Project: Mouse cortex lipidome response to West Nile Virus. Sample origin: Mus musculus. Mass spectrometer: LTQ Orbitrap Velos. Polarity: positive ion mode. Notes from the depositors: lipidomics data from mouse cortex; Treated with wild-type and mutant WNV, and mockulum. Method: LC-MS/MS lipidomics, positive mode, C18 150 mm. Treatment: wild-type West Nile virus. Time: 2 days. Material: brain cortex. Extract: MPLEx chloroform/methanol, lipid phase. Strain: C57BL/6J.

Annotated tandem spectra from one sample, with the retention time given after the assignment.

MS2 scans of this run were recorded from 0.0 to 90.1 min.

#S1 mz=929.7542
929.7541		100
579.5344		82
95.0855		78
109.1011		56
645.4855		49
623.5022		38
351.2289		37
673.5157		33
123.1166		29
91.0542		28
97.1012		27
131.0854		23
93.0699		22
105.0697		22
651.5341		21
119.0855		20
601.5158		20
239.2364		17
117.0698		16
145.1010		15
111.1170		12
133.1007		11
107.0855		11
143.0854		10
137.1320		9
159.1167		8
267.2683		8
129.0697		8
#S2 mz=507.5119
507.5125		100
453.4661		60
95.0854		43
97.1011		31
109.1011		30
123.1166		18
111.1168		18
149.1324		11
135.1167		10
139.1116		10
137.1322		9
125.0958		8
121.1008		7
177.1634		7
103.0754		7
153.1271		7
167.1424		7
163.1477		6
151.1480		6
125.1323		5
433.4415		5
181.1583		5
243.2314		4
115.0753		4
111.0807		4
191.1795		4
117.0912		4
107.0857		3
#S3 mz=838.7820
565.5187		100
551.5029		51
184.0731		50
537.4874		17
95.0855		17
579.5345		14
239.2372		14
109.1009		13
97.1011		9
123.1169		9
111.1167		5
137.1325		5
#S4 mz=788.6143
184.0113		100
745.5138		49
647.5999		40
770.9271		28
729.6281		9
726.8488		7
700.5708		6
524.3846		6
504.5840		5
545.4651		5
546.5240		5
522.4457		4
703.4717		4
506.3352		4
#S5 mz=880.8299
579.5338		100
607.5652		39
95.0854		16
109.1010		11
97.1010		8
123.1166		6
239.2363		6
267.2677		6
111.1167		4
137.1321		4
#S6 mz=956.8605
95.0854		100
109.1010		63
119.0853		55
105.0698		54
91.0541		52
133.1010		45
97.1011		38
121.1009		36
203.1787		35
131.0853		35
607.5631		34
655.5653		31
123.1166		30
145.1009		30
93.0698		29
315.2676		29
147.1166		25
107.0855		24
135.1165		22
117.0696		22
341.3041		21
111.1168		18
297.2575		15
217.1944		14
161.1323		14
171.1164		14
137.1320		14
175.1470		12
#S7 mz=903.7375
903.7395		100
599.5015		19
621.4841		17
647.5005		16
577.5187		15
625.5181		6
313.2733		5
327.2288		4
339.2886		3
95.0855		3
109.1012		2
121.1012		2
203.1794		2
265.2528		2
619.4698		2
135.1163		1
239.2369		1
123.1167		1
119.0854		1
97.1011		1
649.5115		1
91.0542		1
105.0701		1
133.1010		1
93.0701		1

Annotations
S1 (929.7542): Tentative composition C59H102NaO6+. tR 71.16 min.
Assigned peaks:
- 91.0542 C7H7+
- 93.0699 C7H9+
- 95.0855 C7H11+
- 97.1012 C7H13+
- 105.0697 C8H9+
- 107.0855 C8H11+
- 109.1011 C8H13+
- 111.1170 C8H15+
- 117.0698 C9H9+
- 119.0855 C9H11+
- 123.1166 C9H15+
- 129.0697 C10H9+
- 131.0854 C10H11+
- 133.1007 C10H13+
- 137.1320 C10H17+
- 143.0854 C11H11+
- 145.1010 C11H13+
- 159.1167 C12H15+
- 239.2364 C16H31O+
- 267.2683 C18H35O+
- 351.2289 C22H32NaO2+
- 645.4855 C41H66NaO4+
- 673.5157 C43H70NaO4+
- 929.7541 C59H102NaO6+ (precursor)
S2 (507.5119): Tentative composition C34H67O2+. Estimated probability 0.52. tR 71.10 min.
Assigned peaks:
- 95.0854 C7H11+
- 97.1011 C7H13+
- 103.0754 C5H11O2+
- 107.0857 C8H11+
- 109.1011 C8H13+
- 111.0807 C7H11O+
- 111.1168 C8H15+
- 115.0753 C6H11O2+
- 117.0912 C6H13O2+
- 121.1008 C9H13+
- 123.1166 C9H15+
- 125.0958 C8H13O+
- 125.1323 C9H17+
- 135.1167 C10H15+
- 137.1322 C10H17+
- 139.1116 C9H15O+
- 149.1324 C11H17+
- 151.1480 C11H19+
- 153.1271 C10H17O+
- 163.1477 C12H19+
- 167.1424 C11H19O+
- 177.1634 C13H21+
- 181.1583 C12H21O+
- 191.1795 C14H23+
- 243.2314 C15H31O2+
- 433.4415 C30H57O+
- 453.4661 C30H61O2+
- 507.5125 C34H67O2+ (precursor)
S3 (838.7820): [M+NH4]+ of TG 49:0, C52H100O6 (rule-based lipid annotation). tR 71.78 min.
Assigned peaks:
- 95.0855 C7H11+
- 97.1011 C7H13+
- 109.1009 C8H13+
- 111.1167 C8H15+
- 123.1169 C9H15+
- 137.1325 C10H17+
- 239.2372 C16H31O+
- 537.4874 C34H65O4+
- 551.5029 C35H67O4+
- 565.5187 C36H69O4+
- 579.5345 C37H71O4+
S4 (788.6143): PE 39:1, C44H86NO8P, [M+H]+; phosphatidylethanolamine by its class-specific fragments. tR 86.35 min.
Assigned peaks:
- 546.5240 C36H68NO2+
- 647.5999 C42H79O4+
S5 (880.8299): triacylglycerol; TG 52:0; C55H106O6; [M+NH4]+. Only the total of carbons and double bonds is known. tR 72.77 min.
Assigned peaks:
- 95.0854 C7H11+
- 97.1010 C7H13+
- 109.1010 C8H13+
- 111.1167 C8H15+
- 123.1166 C9H15+
- 137.1321 C10H17+
- 239.2363 C16H31O+
- 267.2677 C18H35O+
- 579.5338 C37H71O4+
- 607.5652 C39H75O4+
S6 (956.8605): triacylglycerol; TG 58:4; C61H110O6; [M+NH4]+. tR 72.60 min.
Assigned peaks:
- 91.0541 C7H7+
- 93.0698 C7H9+
- 95.0854 C7H11+
- 97.1011 C7H13+
- 105.0698 C8H9+
- 107.0855 C8H11+
- 109.1010 C8H13+
- 111.1168 C8H15+
- 117.0696 C9H9+
- 119.0853 C9H11+
- 121.1009 C9H13+
- 123.1166 C9H15+
- 131.0853 C10H11+
- 133.1010 C10H13+
- 135.1165 C10H15+
- 137.1320 C10H17+
- 145.1009 C11H13+
- 147.1166 C11H15+
- 161.1323 C12H17+
- 171.1164 C13H15+
- 175.1470 C13H19+
- 203.1787 C15H23+
- 217.1944 C16H25+
- 297.2575 C22H33+
- 315.2676 C22H35O+
- 341.3041 C21H41O3+
- 607.5631 C39H75O4+
- 655.5653 C43H75O4+
S7 (903.7375): Ion C57H100NaO6+, likely [M+Na]+ of C57H100O6; structure open. Estimated probability 0.93. tR 70.72 min.
Assigned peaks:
- 91.0542 C7H7+
- 93.0701 C7H9+
- 95.0855 C7H11+
- 97.1011 C7H13+
- 105.0701 C8H9+
- 109.1012 C8H13+
- 119.0854 C9H11+
- 121.1012 C9H13+
- 123.1167 C9H15+
- 133.1010 C10H13+
- 135.1163 C10H15+
- 203.1794 C15H23+
- 239.2369 C16H31O+
- 265.2528 C18H33O+
- 313.2733 C19H37O3+
- 327.2288 C20H32NaO2+
- 339.2886 C21H39O3+
- 619.4698 C39H64NaO4+
- 621.4841 C39H66NaO4+
- 647.5005 C41H68NaO4+
- 903.7395 C57H100NaO6+ (precursor)
